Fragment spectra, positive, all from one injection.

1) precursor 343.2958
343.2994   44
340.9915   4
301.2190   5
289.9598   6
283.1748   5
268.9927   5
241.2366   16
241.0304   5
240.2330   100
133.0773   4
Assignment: Ion formula C19H39N2O3+; adduct and structure open. Estimated probability 0.94. Retention time: 3.0 min.
Fragment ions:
m/z 240.2330 C15H30NO+ (C4H9NO2 lost)

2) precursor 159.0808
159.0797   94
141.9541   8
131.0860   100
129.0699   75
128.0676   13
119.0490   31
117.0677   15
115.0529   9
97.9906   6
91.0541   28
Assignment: Ion formula C11H11O+; adduct and structure open. Estimated probability 1.00. Retention time: 2.2 min.
Fragment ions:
m/z 159.0797 C11H11O+ (precursor)
m/z 131.0860 C10H11+ (CO lost)
m/z 129.0699 C10H9+ (CH2O lost)
m/z 119.0490 C8H7O+ (C3H4 lost)
m/z 115.0529 C9H7+ (C2H4O lost)
m/z 91.0541 C7H7+ (C4H4O lost)

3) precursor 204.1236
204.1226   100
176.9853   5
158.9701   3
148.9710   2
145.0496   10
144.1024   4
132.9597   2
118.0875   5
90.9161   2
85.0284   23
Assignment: Ion formula C9H18NO4+; adduct and structure open. Estimated probability 0.99. Retention time: 0.4 min.
Fragment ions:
m/z 204.1226 C9H18NO4+ (precursor)
m/z 145.0496 C6H9O4+ (C3H9N lost)
m/z 144.1024 C7H14NO2+ (C2H4O2 lost)
m/z 85.0284 C4H5O2+ (C5H13NO2 lost)

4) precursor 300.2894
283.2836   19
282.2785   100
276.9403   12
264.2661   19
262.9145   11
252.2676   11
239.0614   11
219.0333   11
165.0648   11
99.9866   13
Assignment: Ion formula C18H38NO2+; adduct and structure open. Estimated probability 1.00. Retention time: 3.7 min.
Fragment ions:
m/z 282.2785 C18H36NO+ (H2O lost)
m/z 264.2661 C18H34N+ (2 H2O lost)
m/z 252.2676 C17H34N+ (CH4O2 lost)

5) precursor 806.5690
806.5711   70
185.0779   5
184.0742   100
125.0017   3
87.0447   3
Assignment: C46H81NO8P+; most likely C46H80NO8P as [M+H]+. No structure assigned. Estimated probability 0.94. Retention time: 11.5 min.
Fragment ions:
m/z 806.5711 C46H81NO8P+ (precursor)
m/z 184.0742 C12H10NO+

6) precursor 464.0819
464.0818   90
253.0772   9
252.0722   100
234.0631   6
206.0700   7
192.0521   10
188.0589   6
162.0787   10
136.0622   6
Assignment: [M+H]+ of 2-[[9-[(2S,3S,4R,5R)-3,4-dihydroxy-5-(phosphonooxymethyl)oxolan-2-yl]purin-6-yl]amino]butanedioic acid (C14H18N5O11P); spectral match. O=C(O)CC(Nc1ncnc2c1ncn2C1OC(COP(=O)(O)O)C(O)C1O)C(=O)O. Retention time: 1.6 min.
Fragment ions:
m/z 464.0818 C14H19N5O11P+ (precursor)
m/z 234.0631 C7H13N3O4P+
m/z 206.0700 C13H8N3+

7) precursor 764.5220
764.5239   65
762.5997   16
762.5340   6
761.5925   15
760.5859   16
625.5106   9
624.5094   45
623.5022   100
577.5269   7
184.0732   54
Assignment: Ion formula C43H75NO8P+; adduct and structure open. Likely class: Glycerophospholipids. Estimated probability 0.99. Retention time: 10.9 min.
Fragment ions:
m/z 764.5239 C43H75NO8P+ (precursor)
m/z 624.5094 C37H71NO4P+ (C6H4O4 lost)
m/z 623.5022 C41H67O4+ (C2H8NO4P lost)
m/z 184.0732 C5H15NO4P+

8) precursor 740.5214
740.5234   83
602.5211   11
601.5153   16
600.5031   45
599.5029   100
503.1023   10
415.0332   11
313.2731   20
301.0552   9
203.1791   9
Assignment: [M+H]+ of PE 36:4, C41H74NO8P (rule-based lipid annotation). Retention time: 11.2 min.
Fragment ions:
m/z 740.5234 C41H75NO8P+ (precursor)
m/z 601.5153 C39H69O4+ (C2H6NO4P lost)
m/z 599.5029 C39H67O4+ (C2H8NO4P lost)
m/z 313.2731 C19H37O3+
m/z 203.1791 C15H23+

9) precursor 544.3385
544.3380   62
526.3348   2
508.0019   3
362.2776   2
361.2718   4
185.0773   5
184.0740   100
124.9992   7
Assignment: C28H51NO7P+; most likely C28H50NO7P as [M+H]+. No structure assigned. Estimated probability 0.96. Retention time: 4.0 min.
Fragment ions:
m/z 544.3380 C28H51NO7P+ (precursor)
m/z 124.9992 C2H6O4P+

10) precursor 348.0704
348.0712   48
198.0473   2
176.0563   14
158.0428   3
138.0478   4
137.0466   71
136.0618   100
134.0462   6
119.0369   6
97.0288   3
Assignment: adenosine 5'-monophosphate, Nc1ncnc2c1ncn2C1OC(COP(=O)(O)O)C(O)C1O or a close isomer (C10H14N5O7P, [M+H]+). Estimated probability 0.91. Retention time: 0.4 min.
Fragment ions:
m/z 348.0712 C10H15N5O7P+ (precursor)
m/z 176.0563 C7H6N5O+ (C3H9O6P lost)
Possible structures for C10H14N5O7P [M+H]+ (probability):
adenosine 5'-monophosphate, Nc1ncnc2c1ncn2C1OC(COP(=O)(O)O)C(O)C1O, p=38%
2'-Adenylic acid, Nc1ncnc2c1ncn2C1OC(CO)C(O)C1OP(=O)(O)O, p=6%
3'-AMP, Nc1ncnc2c1ncn2C1OC(CO)C(OP(=O)(O)O)C1O, p=5%
Nc1ncnc2c1ncn2C1(O)OCC(OCP(=O)(O)O)C1O, p=4%
7-(5-O-phosphono-ribofuranosyl)-7H-purin-2-amine, N=c1nc2ncn(C3OC(COP(=O)(O)O)C(O)C3O)c2c[nH]1, p=4%
none of these, p=43%

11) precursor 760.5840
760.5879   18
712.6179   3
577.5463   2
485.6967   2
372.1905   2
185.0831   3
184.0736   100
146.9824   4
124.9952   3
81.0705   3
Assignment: [M+H]+ of PC 34:1, C42H82NO8P. Estimated probability 0.98. Retention time: 9.1 min.
Fragment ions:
m/z 760.5879 C42H83NO8P+ (precursor)
m/z 146.9824 C4H4O4P+

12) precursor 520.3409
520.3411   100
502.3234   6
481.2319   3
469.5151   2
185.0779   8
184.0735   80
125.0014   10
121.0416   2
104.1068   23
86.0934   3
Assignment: Lipid: LPC 18:2 (C26H50NO7P, [M+H]+). Double-bond position and branching are not determined. Retention time: 4.0 min.
Fragment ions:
m/z 520.3411 C26H51NO7P+ (precursor)
m/z 184.0735 C5H15NO4P+
m/z 104.1068 C5H14NO+

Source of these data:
Species: Mus musculus
MS platform: maXis
Health: autism spectrum disorder model
Data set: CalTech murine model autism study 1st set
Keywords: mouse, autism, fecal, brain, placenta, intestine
